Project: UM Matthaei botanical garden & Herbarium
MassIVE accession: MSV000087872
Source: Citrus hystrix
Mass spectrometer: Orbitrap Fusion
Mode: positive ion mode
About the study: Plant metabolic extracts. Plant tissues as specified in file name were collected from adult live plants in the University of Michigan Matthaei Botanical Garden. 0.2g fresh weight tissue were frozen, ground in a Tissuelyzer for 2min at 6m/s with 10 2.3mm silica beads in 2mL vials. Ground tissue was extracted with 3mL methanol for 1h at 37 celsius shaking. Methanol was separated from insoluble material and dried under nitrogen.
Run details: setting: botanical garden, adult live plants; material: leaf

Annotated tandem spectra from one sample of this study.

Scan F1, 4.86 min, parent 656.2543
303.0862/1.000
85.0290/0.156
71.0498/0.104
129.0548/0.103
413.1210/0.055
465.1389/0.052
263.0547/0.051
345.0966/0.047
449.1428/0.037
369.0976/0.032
C30H42NO15+; most likely C30H38O15 as [M+NH4]+. No structure assigned. Class: Flavonoids.
Annotated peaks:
m/z 465.1389 C22H25O11+
m/z 345.0966 C18H17O7+
m/z 303.0862 C16H15O6+
m/z 263.0547 C13H11O6+
m/z 129.0548 C6H9O3+
m/z 85.0290 C4H5O2+
m/z 71.0498 C4H7O+

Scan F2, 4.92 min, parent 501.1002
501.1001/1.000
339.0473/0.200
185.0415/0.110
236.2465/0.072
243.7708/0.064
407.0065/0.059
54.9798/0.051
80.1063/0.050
The ion is C22H22NaO12+.
Candidates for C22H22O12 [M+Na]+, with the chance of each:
Nepitrin, COc1c(OC2OC(CO)C(O)C(O)C2O)cc2oc(-c3ccc(O)c(O)c3)cc(=O)c2c1O, p=20%
COc1cc(C2Oc3cc(O)cc(O)c3C(=O)C2=O)ccc1OC1OC(O)C(O)C(O)C1CO, p=3%
other, p=77%
Annotated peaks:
m/z 501.1001 C22H22NaO12+ (precursor)
m/z 339.0473 C16H12NaO7+
m/z 185.0415 C6H10NaO5+
m/z 54.9798 NaO2+

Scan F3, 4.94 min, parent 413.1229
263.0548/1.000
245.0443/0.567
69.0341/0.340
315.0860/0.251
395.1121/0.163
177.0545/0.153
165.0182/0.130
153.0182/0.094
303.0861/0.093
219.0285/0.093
The ion is C22H21O8+.
Annotated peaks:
m/z 395.1121 C22H19O7+ loss of H2O
m/z 315.0860 C17H15O6+ loss of C5H6O2
m/z 303.0861 C16H15O6+
m/z 263.0548 C13H11O6+
m/z 245.0443 C13H9O5+
m/z 219.0285 C11H7O5+
m/z 177.0545 C10H9O3+
m/z 165.0182 C8H5O4+
m/z 153.0182 C7H5O4+
m/z 69.0341 C4H5O+

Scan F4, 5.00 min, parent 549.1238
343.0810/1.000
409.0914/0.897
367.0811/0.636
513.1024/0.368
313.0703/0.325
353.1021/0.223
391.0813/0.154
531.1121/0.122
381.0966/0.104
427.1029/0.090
C25H25O14+; most likely C25H24O14 as [M+H]+. No structure assigned. Class: Flavonoids.
Candidates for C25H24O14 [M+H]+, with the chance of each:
COc1cc(-c2cc(=O)c3c(O)c(C4OC(COC(=O)CC(=O)O)C(O)C(O)C4O)c(O)cc3o2)ccc1O (in silico), p=16%
COc1ccc(-c2cc(=O)c3c(O)c(C4OC(COC(=O)CC(=O)O)C(O)C(O)C4O)c(O)cc3o2)cc1O (in silico), p=3%
other, p=81%
Annotated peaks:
m/z 531.1121 C25H23O13+ loss of H2O
m/z 513.1024 C25H21O12+ loss of 2 H2O
m/z 427.1029 C22H19O9+
m/z 409.0914 C22H17O8+
m/z 391.0813 C22H15O7+
m/z 381.0966 C21H17O7+
m/z 367.0811 C20H15O7+
m/z 353.1021 C20H17O6+
m/z 343.0810 C18H15O7+
m/z 313.0703 C17H13O6+

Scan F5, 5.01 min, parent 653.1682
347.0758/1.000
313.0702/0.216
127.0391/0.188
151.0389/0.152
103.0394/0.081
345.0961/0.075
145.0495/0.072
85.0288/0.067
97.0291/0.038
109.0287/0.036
The ion is C29H33O17+.
Annotated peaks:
m/z 347.0758 C17H15O8+
m/z 345.0961 C18H17O7+
m/z 313.0702 C17H13O6+
m/z 151.0389 C8H7O3+
m/z 145.0495 C6H9O4+
m/z 127.0391 C6H7O3+
m/z 103.0394 C4H7O3+
m/z 85.0288 C4H5O2+

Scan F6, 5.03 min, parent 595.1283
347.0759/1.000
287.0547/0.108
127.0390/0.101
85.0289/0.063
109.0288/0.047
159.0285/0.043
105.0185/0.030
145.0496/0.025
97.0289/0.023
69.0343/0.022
C26H27O16+; most likely C26H26O16 as [M+H]+. No structure assigned. Class: Flavonoids.
Annotated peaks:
m/z 347.0759 C17H15O8+
m/z 287.0547 C15H11O6+
m/z 159.0285 C6H7O5+
m/z 127.0390 C6H7O3+
m/z 109.0288 C6H5O2+
m/z 85.0289 C4H5O2+

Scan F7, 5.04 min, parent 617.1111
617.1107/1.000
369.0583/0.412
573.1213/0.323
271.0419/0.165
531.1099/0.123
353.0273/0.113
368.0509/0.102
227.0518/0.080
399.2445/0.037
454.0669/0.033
C26H26NaO16+; most likely C26H26O16 as [M+Na]+. No structure assigned. Class: Flavonoids.
Candidates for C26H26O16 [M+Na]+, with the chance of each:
COc1cc(-c2oc3cc(O)cc(O)c3c(=O)c2OC2OC(COC(=O)CC(=O)O)C(O)C(O)C2O)cc(OC)c1O (in silico), p=14%
other, p=86%
Annotated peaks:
m/z 617.1107 C26H26NaO16+ (precursor)
m/z 573.1213 C25H26NaO14+ loss of CO2
m/z 531.1099 C23H24NaO13+ loss of C3H2O3
m/z 369.0583 C17H14NaO8+
m/z 368.0509 C17H13NaO8+•
m/z 353.0273 C16H10NaO8+
m/z 271.0419 C9H12NaO8+

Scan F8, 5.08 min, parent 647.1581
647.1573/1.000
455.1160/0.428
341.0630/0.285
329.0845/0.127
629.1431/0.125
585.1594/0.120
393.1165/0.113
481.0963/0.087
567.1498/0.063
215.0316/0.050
The ion is C28H32NaO16+.
Annotated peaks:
m/z 647.1573 C28H32NaO16+ (precursor)
m/z 585.1594 C27H30NaO13+ loss of CH2O3
m/z 481.0963 C19H22NaO13+
m/z 455.1160 C18H24NaO12+
m/z 393.1165 C17H22NaO9+
m/z 341.0630 C16H14NaO7+
m/z 329.0845 C12H18NaO9+
m/z 215.0316 C10H8NaO4+

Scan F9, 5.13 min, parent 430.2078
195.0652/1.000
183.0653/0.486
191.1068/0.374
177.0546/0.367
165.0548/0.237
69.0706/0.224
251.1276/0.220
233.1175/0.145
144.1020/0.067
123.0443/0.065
C20H32NO9+; most likely C20H28O9 as [M+NH4]+. No structure assigned. Class: Organooxygen compounds.
Annotated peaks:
m/z 251.1276 C14H19O4+
m/z 233.1175 C14H17O3+
m/z 195.0652 C10H11O4+
m/z 191.1068 C12H15O2+
m/z 183.0653 C9H11O4+
m/z 177.0546 C10H9O3+
m/z 165.0548 C9H9O3+
m/z 123.0443 C7H7O2+
m/z 69.0706 C5H9+

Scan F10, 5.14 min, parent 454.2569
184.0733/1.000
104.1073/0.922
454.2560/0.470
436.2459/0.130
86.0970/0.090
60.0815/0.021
C20H41NO8P+; most likely C20H40NO8P as [M+H]+. No structure assigned. Class: Glycerophospholipids.
Annotated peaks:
m/z 454.2560 C20H41NO8P+ (precursor)
m/z 436.2459 C20H39NO7P+ loss of H2O
m/z 184.0733 C5H15NO4P+
m/z 104.1073 C5H14NO+
m/z 86.0970 C5H12N+

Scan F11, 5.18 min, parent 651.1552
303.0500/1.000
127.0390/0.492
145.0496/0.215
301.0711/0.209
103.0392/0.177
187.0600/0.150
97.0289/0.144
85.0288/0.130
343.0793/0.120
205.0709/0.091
The ion is C29H31O17+.
Annotated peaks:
m/z 303.0500 C15H11O7+
m/z 301.0711 C16H13O6+
m/z 205.0709 C8H13O6+
m/z 187.0600 C8H11O5+
m/z 145.0496 C6H9O4+
m/z 127.0390 C6H7O3+
m/z 103.0392 C4H7O3+
m/z 97.0289 C5H5O2+
m/z 85.0288 C4H5O2+

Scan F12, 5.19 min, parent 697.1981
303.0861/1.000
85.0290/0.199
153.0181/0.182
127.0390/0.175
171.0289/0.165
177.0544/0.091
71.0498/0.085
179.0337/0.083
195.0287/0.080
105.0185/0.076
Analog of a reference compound (COc1cc(C2CC(=O)c3c(O)cc(OC4OC(COC(=O)CC(C)(O)CC(=O)O)C(O)C(O)C4OC4OC(C)C(O)C(O)C4O)cc3O2)ccc1O); mass difference -58.0419, -C3H6O. Likely C31H36O18, observed as [M+H]+. The formula is firmer than the structure.
Annotated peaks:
m/z 303.0861 C16H15O6+
m/z 195.0287 C9H7O5+
m/z 179.0337 C9H7O4+
m/z 177.0544 C10H9O3+
m/z 171.0289 C7H7O5+
m/z 153.0181 C7H5O4+
m/z 127.0390 C6H7O3+
m/z 105.0185 C3H5O4+
m/z 85.0290 C4H5O2+
m/z 71.0498 C4H7O+

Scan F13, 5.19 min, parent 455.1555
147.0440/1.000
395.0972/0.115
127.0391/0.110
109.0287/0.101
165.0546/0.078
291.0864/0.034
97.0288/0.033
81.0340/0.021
The ion is C21H27O11+. Class: Cinnamic acids and derivatives.
Annotated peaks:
m/z 395.0972 C18H19O10+ loss of C3H8O
m/z 165.0546 C9H9O3+
m/z 147.0440 C9H7O2+
m/z 127.0391 C6H7O3+
m/z 109.0287 C6H5O2+

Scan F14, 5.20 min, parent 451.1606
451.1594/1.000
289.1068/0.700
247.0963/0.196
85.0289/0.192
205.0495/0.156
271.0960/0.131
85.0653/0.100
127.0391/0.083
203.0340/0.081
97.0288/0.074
The ion is C22H27O10+.
Annotated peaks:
m/z 451.1594 C22H27O10+ (precursor)
m/z 289.1068 C16H17O5+
m/z 271.0960 C16H15O4+
m/z 247.0963 C14H15O4+
m/z 205.0495 C11H9O4+
m/z 203.0340 C11H7O4+
m/z 127.0391 C6H7O3+
m/z 97.0288 C5H5O2+
m/z 85.0653 C5H9O+
m/z 85.0289 C4H5O2+

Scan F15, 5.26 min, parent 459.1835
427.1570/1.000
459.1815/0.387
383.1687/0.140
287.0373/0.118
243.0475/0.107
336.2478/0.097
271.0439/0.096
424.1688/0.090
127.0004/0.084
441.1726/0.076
C19H32NaO11+; most likely C19H32O11 as [M+Na]+. No structure assigned. This ion alone may not settle the call.
Annotated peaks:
m/z 459.1815 C19H32NaO11+ (precursor)
m/z 441.1726 C19H30NaO10+ loss of H2O
m/z 427.1570 C18H28NaO10+ loss of CH4O
m/z 383.1687 C17H28NaO8+ loss of C2H4O3
m/z 287.0373 C9H12NaO9+
m/z 243.0475 C8H12NaO7+
m/z 127.0004 C3H4NaO4+

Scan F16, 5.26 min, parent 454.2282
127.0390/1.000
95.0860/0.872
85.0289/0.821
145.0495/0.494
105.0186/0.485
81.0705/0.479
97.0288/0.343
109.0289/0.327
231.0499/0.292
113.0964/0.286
C19H36NO11+; most likely C19H32O11 as [M+NH4]+. No structure assigned.
Annotated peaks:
m/z 231.0499 C9H11O7+
m/z 145.0495 C6H9O4+
m/z 127.0390 C6H7O3+
m/z 113.0964 C7H13O+
m/z 109.0289 C6H5O2+
m/z 105.0186 C3H5O4+
m/z 97.0288 C5H5O2+
m/z 95.0860 C7H11+
m/z 85.0289 C4H5O2+
m/z 81.0705 C6H9+

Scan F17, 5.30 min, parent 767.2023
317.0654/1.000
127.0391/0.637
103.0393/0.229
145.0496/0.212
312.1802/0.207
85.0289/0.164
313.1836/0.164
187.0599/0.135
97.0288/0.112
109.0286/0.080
The ion is C34H39O20+.
Annotated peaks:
m/z 317.0654 C16H13O7+
m/z 187.0599 C8H11O5+
m/z 145.0496 C6H9O4+
m/z 127.0391 C6H7O3+
m/z 109.0286 C6H5O2+
m/z 103.0393 C4H7O3+
m/z 97.0288 C5H5O2+
m/z 85.0289 C4H5O2+

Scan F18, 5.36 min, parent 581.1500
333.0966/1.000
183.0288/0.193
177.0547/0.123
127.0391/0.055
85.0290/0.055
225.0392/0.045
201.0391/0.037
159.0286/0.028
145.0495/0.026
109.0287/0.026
The ion is C26H29O15+. Class: Flavonoids.
Annotated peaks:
m/z 333.0966 C17H17O7+
m/z 225.0392 C10H9O6+
m/z 183.0288 C8H7O5+
m/z 177.0547 C10H9O3+
m/z 127.0391 C6H7O3+
m/z 85.0290 C4H5O2+

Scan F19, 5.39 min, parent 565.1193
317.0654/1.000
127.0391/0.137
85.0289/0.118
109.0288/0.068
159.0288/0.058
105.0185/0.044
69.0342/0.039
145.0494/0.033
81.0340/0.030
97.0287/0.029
[M+H]+ of C25H24O15: Isorhamnetin 3-(6''-malonylglucoside), COc1cc(-c2oc3cc(O)cc(O)c3c(=O)c2OC2OC(COC(=O)CC(=O)O)C(O)C(O)C2O)ccc1O, or an isomer much like it. Class: Flavonoids.
Candidates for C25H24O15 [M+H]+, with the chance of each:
Isorhamnetin 3-(6''-malonylglucoside), COc1cc(-c2oc3cc(O)cc(O)c3c(=O)c2OC2OC(COC(=O)CC(=O)O)C(O)C(O)C2O)ccc1O, p=48%
other, p=52%
Annotated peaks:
m/z 317.0654 C16H13O7+
m/z 159.0288 C6H7O5+
m/z 127.0391 C6H7O3+
m/z 109.0288 C6H5O2+
m/z 105.0185 C3H5O4+
m/z 85.0289 C4H5O2+

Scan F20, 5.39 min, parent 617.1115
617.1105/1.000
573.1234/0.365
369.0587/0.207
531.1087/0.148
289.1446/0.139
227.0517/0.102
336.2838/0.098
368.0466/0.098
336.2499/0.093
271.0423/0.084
C26H26NaO16+; most likely C26H26O16 as [M+Na]+. No structure assigned. Class: Flavonoids.
Candidates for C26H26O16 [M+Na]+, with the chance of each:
COc1cc(-c2oc3cc(O)cc(O)c3c(=O)c2OC2OC(COC(=O)CC(=O)O)C(O)C(O)C2O)cc(OC)c1O (in silico), p=14%
other, p=86%
Annotated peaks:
m/z 617.1105 C26H26NaO16+ (precursor)
m/z 573.1234 C25H26NaO14+ loss of CO2
m/z 369.0587 C17H14NaO8+
m/z 289.1446 C17H21O4+
m/z 271.0423 C9H12NaO8+

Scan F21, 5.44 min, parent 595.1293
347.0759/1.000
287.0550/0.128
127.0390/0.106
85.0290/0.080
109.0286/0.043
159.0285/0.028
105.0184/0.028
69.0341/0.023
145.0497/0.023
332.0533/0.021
C26H27O16+; most likely C26H26O16 as [M+H]+. No structure assigned. Class: Flavonoids.
Annotated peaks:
m/z 347.0759 C17H15O8+
m/z 287.0550 C15H11O6+
m/z 127.0390 C6H7O3+
m/z 109.0286 C6H5O2+
m/z 85.0290 C4H5O2+

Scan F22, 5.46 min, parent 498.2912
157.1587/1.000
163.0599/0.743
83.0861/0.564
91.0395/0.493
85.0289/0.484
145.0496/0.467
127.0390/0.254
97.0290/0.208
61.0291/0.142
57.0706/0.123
C22H44NO11+; most likely C22H40O11 as [M+NH4]+. No structure assigned.
Candidates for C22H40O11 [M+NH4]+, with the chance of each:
CC(C)=CCCC(C)CCOC1OC(CO)C(OC2OC(CO)C(O)C(O)C2O)C(O)C1O, p=8%
CC1CCC(C(C)C)C(OC2OC(CO)C(O)C(O)C2OC2OC(CO)C(O)C(O)C2O)C1, p=4%
other, p=88%
Annotated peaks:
m/z 163.0599 C6H11O5+
m/z 157.1587 C10H21O+
m/z 145.0496 C6H9O4+
m/z 127.0390 C6H7O3+
m/z 97.0290 C5H5O2+
m/z 91.0395 C3H7O3+
m/z 85.0289 C4H5O2+
m/z 83.0861 C6H11+
m/z 61.0291 C2H5O2+
m/z 57.0706 C4H9+

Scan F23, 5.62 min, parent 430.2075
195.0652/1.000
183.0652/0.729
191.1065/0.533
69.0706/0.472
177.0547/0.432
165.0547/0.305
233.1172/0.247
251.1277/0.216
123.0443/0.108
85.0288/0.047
C20H32NO9+; most likely C20H28O9 as [M+NH4]+. No structure assigned. Class: Organooxygen compounds.
Annotated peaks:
m/z 251.1277 C14H19O4+
m/z 233.1172 C14H17O3+
m/z 195.0652 C10H11O4+
m/z 191.1065 C12H15O2+
m/z 183.0652 C9H11O4+
m/z 177.0547 C10H9O3+
m/z 165.0547 C9H9O3+
m/z 123.0443 C7H7O2+
m/z 85.0288 C4H5O2+
m/z 69.0706 C5H9+

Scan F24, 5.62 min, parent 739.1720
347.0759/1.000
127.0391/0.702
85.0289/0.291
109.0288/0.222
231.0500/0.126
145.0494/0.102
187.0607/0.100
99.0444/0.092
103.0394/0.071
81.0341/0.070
The ion is C32H35O20+.
Annotated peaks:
m/z 347.0759 C17H15O8+
m/z 231.0500 C9H11O7+
m/z 187.0607 C8H11O5+
m/z 145.0494 C6H9O4+
m/z 127.0391 C6H7O3+
m/z 109.0288 C6H5O2+
m/z 103.0394 C4H7O3+
m/z 99.0444 C5H7O2+
m/z 85.0289 C4H5O2+
m/z 81.0341 C5H5O+

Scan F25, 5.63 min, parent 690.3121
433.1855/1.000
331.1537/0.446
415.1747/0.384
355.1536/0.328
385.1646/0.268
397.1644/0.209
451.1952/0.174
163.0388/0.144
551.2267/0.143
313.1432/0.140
C35H48NO13+; most likely C35H44O13 as [M+NH4]+. No structure assigned.
Annotated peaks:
m/z 451.1952 C23H31O9+
m/z 433.1855 C23H29O8+
m/z 415.1747 C23H27O7+
m/z 397.1644 C23H25O6+
m/z 385.1646 C22H25O6+
m/z 355.1536 C21H23O5+
m/z 331.1537 C19H23O5+
m/z 313.1432 C19H21O4+
m/z 163.0388 C9H7O3+

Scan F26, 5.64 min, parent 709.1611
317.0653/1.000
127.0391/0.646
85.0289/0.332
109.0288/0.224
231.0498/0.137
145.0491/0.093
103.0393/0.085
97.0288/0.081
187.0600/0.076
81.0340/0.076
The ion is C31H33O19+. Class: Flavonoids.
Annotated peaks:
m/z 317.0653 C16H13O7+
m/z 231.0498 C9H11O7+
m/z 187.0600 C8H11O5+
m/z 145.0491 C6H9O4+
m/z 127.0391 C6H7O3+
m/z 109.0288 C6H5O2+
m/z 103.0393 C4H7O3+
m/z 97.0288 C5H5O2+
m/z 85.0289 C4H5O2+
m/z 81.0340 C5H5O+

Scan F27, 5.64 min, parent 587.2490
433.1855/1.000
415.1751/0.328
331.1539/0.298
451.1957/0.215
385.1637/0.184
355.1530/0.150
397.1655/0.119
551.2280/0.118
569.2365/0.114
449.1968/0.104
C31H39O11+; most likely C31H38O11 as [M+H]+. No structure assigned. Class: Flavonoids.
Annotated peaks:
m/z 551.2280 C31H35O9+ loss of 2 H2O
m/z 451.1957 C23H31O9+
m/z 449.1968 C27H29O6+
m/z 433.1855 C23H29O8+
m/z 415.1751 C23H27O7+
m/z 397.1655 C23H25O6+
m/z 385.1637 C22H25O6+
m/z 331.1539 C19H23O5+

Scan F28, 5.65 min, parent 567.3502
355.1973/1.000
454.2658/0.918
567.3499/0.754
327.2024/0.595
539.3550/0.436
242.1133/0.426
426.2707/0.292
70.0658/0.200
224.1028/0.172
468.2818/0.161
C27H47N6O7+; most likely C27H46N6O7 as [M+H]+. No structure assigned. Class: Carboxylic acids and derivatives.
Candidates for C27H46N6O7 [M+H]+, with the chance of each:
Cyclo(glycylleucylvalylleucylprolylseryl), CC(C)CC1N=C(O)C(C(C)C)N=C(O)C(CC(C)C)N=C(O)CN=C(O)C(CO)N=C(O)C2CCCN2C1=O, p=9%
CCC(C)C1NC(=O)CNC(=O)C(CO)NC(=O)C2CCCN2C(=O)C(C(C)CC)NC(=O)C(C(C)C)NC1=O (in silico), p=6%
other, p=85%
Annotated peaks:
m/z 567.3499 C27H47N6O7+ (precursor)
m/z 539.3550 C26H47N6O6+ loss of CO
m/z 468.2818 C22H38N5O6+ loss of C5H9NO
m/z 454.2658 C21H36N5O6+
m/z 426.2707 C20H36N5O5+
m/z 355.1973 C16H27N4O5+
m/z 327.2024 C15H27N4O4+
m/z 242.1133 C10H16N3O4+
m/z 224.1028 C10H14N3O3+
m/z 70.0658 C4H8N+

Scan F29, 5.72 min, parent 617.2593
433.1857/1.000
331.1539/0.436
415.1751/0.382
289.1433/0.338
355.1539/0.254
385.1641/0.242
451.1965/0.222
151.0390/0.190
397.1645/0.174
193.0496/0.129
C32H41O12+; most likely C32H40O12 as [M+H]+. No structure assigned.
Annotated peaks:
m/z 451.1965 C23H31O9+
m/z 433.1857 C23H29O8+
m/z 415.1751 C23H27O7+
m/z 397.1645 C23H25O6+
m/z 385.1641 C22H25O6+
m/z 355.1539 C21H23O5+
m/z 331.1539 C19H23O5+
m/z 289.1433 C17H21O4+
m/z 193.0496 C10H9O4+
m/z 151.0390 C8H7O3+

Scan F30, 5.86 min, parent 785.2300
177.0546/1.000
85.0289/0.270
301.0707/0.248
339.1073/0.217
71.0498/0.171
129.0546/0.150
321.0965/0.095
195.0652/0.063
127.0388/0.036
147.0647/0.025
The ion is C38H41O18+. Class: Flavonoids.
Annotated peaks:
m/z 339.1073 C16H19O8+
m/z 321.0965 C16H17O7+
m/z 301.0707 C16H13O6+
m/z 195.0652 C10H11O4+
m/z 177.0546 C10H9O3+
m/z 129.0546 C6H9O3+
m/z 85.0289 C4H5O2+
m/z 71.0498 C4H7O+
